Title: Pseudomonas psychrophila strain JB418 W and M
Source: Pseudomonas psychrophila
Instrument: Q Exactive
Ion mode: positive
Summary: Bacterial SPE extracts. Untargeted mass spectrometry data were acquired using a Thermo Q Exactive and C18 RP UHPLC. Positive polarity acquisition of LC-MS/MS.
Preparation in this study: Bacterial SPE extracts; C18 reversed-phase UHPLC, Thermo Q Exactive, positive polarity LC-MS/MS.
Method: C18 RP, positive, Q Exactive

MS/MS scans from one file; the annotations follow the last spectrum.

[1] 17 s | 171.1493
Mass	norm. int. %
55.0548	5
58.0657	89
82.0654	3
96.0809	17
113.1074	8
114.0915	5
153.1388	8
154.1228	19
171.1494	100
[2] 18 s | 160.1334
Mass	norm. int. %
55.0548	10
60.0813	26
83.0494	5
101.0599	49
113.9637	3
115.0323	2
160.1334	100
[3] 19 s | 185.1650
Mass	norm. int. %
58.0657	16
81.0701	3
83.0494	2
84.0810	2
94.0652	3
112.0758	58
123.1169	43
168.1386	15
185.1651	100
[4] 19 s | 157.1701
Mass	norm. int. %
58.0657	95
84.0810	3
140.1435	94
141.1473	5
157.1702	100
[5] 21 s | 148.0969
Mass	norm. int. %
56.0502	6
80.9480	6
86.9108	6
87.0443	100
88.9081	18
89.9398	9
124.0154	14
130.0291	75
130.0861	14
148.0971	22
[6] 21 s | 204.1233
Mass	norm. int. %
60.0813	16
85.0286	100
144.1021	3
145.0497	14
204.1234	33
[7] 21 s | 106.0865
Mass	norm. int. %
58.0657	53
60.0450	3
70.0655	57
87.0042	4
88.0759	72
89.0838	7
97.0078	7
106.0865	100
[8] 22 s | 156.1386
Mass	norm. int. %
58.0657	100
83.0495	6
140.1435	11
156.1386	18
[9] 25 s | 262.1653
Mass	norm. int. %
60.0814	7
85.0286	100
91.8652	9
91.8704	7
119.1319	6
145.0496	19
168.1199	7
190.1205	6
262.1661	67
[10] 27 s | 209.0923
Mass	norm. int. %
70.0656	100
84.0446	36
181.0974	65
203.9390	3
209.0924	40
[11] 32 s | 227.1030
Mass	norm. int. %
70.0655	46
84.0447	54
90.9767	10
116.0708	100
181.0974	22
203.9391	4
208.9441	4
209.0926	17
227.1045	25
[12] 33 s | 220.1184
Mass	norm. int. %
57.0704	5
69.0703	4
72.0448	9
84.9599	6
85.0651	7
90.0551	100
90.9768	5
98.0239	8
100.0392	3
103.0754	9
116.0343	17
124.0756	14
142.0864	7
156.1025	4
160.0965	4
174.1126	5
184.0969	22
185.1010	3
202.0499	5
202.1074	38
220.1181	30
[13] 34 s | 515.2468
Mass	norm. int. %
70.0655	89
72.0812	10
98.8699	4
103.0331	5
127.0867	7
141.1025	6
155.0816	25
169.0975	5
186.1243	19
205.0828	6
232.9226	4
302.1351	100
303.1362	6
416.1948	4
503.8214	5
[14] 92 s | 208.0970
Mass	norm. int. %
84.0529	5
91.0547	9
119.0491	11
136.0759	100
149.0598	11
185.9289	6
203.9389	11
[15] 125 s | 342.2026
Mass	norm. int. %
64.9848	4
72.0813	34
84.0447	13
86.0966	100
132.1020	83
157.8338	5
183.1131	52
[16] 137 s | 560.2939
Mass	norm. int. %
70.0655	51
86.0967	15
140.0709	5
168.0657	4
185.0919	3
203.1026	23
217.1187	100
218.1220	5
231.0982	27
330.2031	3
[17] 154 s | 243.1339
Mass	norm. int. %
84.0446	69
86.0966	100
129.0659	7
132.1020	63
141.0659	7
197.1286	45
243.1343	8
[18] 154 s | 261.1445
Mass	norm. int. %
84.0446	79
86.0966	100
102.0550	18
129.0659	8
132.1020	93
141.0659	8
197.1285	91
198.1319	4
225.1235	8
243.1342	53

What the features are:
1 (171.1493): C9H19N2O+; most likely C9H18N2O as [M+H]+. No structure assigned. Confidence 0.98.
Structure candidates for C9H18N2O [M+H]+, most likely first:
  CC1(C)CC(=NO)CC(C)(C)N1, p=0.38
  something else, p=0.62
Peaks:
  171.1494 C9H19N2O+ precursor
  154.1228 C9H16NO+
  153.1388 C9H17N2+
  114.0915 C6H12NO+
  113.1074 C6H13N2+
  96.0809 C6H10N+
  58.0657 C3H8N+
  55.0548 C4H7+
2 (160.1334): Ion formula C8H18NO2+; adduct and structure open.
Peaks:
  160.1334 C8H18NO2+ precursor
  101.0599 C5H9O2+
  83.0494 C5H7O+
  60.0813 C3H10N+
  55.0548 C4H7+
3 (185.1650): Ion formula C10H21N2O+; adduct and structure open. Confidence 1.00.
Peaks:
  185.1651 C10H21N2O+ precursor
  168.1386 C10H18NO+
  123.1169 C9H15+
  112.0758 C6H10NO+
  94.0652 C6H8N+
  81.0701 C6H9+
  58.0657 C3H8N+
4 (157.1701): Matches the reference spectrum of 4-Amino-2,2,6,6-tetramethylpyridine. Formula C9H20N2, ion [M+H]+, structure CC1(C)CC(N)CC(C)(C)N1. Belongs to Organoheterocyclic compounds > Piperidines.
Peaks:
  157.1702 C9H21N2+ precursor
  140.1435 C9H18N+
  84.0810 C5H10N+ tetrahydropyridinium (piperidine type)
  58.0657 C3H8N+
5 (148.0969): Ion formula C6H14NO3+; adduct and structure open.
Peaks:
  148.0971 C6H14NO3+ precursor
  130.0861 C6H12NO2+
  87.0443 C4H7O2+
  56.0502 C3H6N+
6 (204.1233): Ion formula C9H18NO4+; adduct and structure open. Likely class: Carboxylic acids and derivatives. Confidence 1.00.
Peaks:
  204.1234 C9H18NO4+ precursor
  145.0497 C6H9O4+
  85.0286 C4H5O2+
  60.0813 C3H10N+
7 (106.0865): [M+H]+ of C4H11NO2. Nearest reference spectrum Diethanolamine, OCCNCCO; the fit is partial, so an isomer is as likely. Compound class: Organic nitrogen compounds > Organonitrogen compounds.
Peaks:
  106.0865 C4H12NO2+ precursor
  88.0759 C4H10NO+
  70.0655 C4H8N+
  60.0450 C2H6NO+
8 (156.1386): Ion formula C9H18NO+; adduct and structure open. Likely class: Piperidines. Confidence 1.00.
Peaks:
  156.1386 C9H18NO+ precursor
  83.0495 C5H7O+
  58.0657 C3H8N+
9 (262.1653): Lipid: CAR 5:0;O (C12H23NO5, [M+H]+). Only the carbons, unsaturation and extra oxygens of the chain are known.
Peaks:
  262.1661 C12H24NO5+ precursor
  145.0496 C6H9O4+
  85.0286 C4H5O2+
  60.0814 C3H10N+
10 (209.0923): Ion formula C10H13N2O3+; adduct and structure open. Likely class: Carboxylic acids and derivatives.
Peaks:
  209.0924 C10H13N2O3+ precursor
  181.0974 C9H13N2O2+
  84.0446 C4H6NO+
  70.0656 C4H8N+
11 (227.1030): Level 2: PyroGlu-Pro | C10H14N2O4 | [M+H]+ | O=C(C1CCC(=O)N1)N1CCCC1C(=O)O.
Peaks:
  227.1045 C10H15N2O4+ precursor
  209.0926 C10H13N2O3+
  181.0974 C9H13N2O2+
  116.0708 C5H10NO2+
  84.0447 C4H6NO+
  70.0655 C4H8N+ pyrrolinium (proline/pyrrolidine immonium)
12 (220.1184): Level 2: pantothenic acid | C9H17NO5 | [M+H]+ | CC(C)(CO)C(O)C(=O)NCCC(=O)O. Class: Organic oxygen compounds > Organooxygen compounds.
Peaks:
  220.1181 C9H18NO5+ precursor
  202.1074 C9H16NO4+
  184.0969 C9H14NO3+
  174.1126 C8H16NO3+
  160.0965 C7H14NO3+
  156.1025 C8H14NO2+
  142.0864 C7H12NO2+
  124.0756 C7H10NO+
  116.0343 C4H6NO3+
  103.0754 C5H11O2+
  100.0392 C4H6NO2+
  98.0239 C4H4NO2+
  90.0551 C3H8NO2+
  85.0651 C5H9O+
  72.0448 C3H6NO+
  69.0703 C5H9+
  57.0704 C4H9+
13 (515.2468): C21H35N6O9+; most likely C21H34N6O9 as [M+H]+. No structure assigned. Likely class: Carboxylic acids and derivatives. Confidence 0.99.
Structure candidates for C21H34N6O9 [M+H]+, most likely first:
  CC(C)C(NC(=O)C(N)CC(N)=O)C(=O)N1CCCC1C(=O)NCC(=O)NC(CCC(=O)O)C(=O)O (in silico), p=0.21
  something else, p=0.79
Peaks:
  416.1948 C20H26N5O5+
  302.1351 C12H20N3O6+
  186.1243 C8H16N3O2+
  169.0975 C8H13N2O2+
  155.0816 C7H11N2O2+
  141.1025 C7H13N2O+
  127.0867 C6H11N2O+
  72.0812 C4H10N+
  70.0655 C4H8N+
14 (208.0970): Ion formula C11H14NO3+; adduct and structure open.
Peaks:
  149.0598 C9H9O2+
  136.0759 C8H10NO+
  119.0491 C8H7O+
  91.0547 C7H7+
15 (342.2026): C16H28N3O5+; most likely C16H27N3O5 as [M+H]+. No structure assigned. Likely class: Carboxylic acids and derivatives. Confidence 0.82.
Structure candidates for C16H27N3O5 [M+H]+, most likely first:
  CC(C)CC(NC(=O)C(NC(=O)C1CCC(=O)N1)C(C)C)C(=O)O (in silico), p=0.09
  CCC(C)C(NC(=O)C(NC(=O)C1CCC(=O)N1)C(C)C)C(=O)O (in silico), p=0.04
  something else, p=0.87
Peaks:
  183.1131 C9H15N2O2+
  132.1020 C6H14NO2+
  86.0966 C5H12N+
  84.0447 C4H6NO+
  72.0813 C4H10N+
16 (560.2939): C24H42N5O10+; most likely C24H41N5O10 as [M+H]+. No structure assigned.
Structure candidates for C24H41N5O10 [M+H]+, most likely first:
  CCC(C)C(NC(=O)C(CCC(=O)O)NC(=O)C(N)C(C)O)C(=O)N1CCCC1C(=O)NC(C(=O)O)C(C)O (in silico), p=0.20
  something else, p=0.80
Peaks:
  231.0982 C9H15N2O5+
  217.1187 C9H17N2O4+
  203.1026 C8H15N2O4+
  140.0709 C7H10NO2+
  86.0967 C5H12N+
  70.0655 C4H8N+
17 (243.1339): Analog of Pyroglutamylvaline (CC(C)C(NC(=O)C1CCC(=O)N1)C(=O)O); mass difference +14.0157, +CH2. Ion C11H19N2O4+, neutral C11H18N2O4. Reads as one more CH2 (methylated form or homolog). The link is tentative. Possibly an in-source product of 18.
Peaks:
  243.1343 C11H19N2O4+ precursor
  197.1286 C10H17N2O2+
  132.1020 C6H14NO2+
  129.0659 C5H9N2O2+
  86.0966 C5H12N+
  84.0446 C4H6NO+
18 (261.1445): C11H21N2O5+; most likely C11H20N2O5 as [M+H]+. No structure assigned. Likely class: Carboxylic acids and derivatives. Confidence 0.98.
Structure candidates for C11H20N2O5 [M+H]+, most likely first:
  glutamylisoleucine, CCC(C)C(NC(=O)C(N)CCC(=O)O)C(=O)O, p=0.43
  Glu-Leu, CC(C)CC(NC(=O)C(N)CCC(=O)O)C(=O)O, p=0.03
  gamma-Glu-Ile, CCC(C)C(NC(=O)CCC(N)C(=O)O)C(=O)O, p=0.03
  something else, p=0.51
Peaks:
  243.1342 C11H19N2O4+
  225.1235 C11H17N2O3+
  197.1285 C10H17N2O2+
  141.0659 C6H9N2O2+
  132.1020 C6H14NO2+
  129.0659 C5H9N2O2+
  102.0550 C4H8NO2+
  86.0966 C5H12N+
  84.0446 C4H6NO+
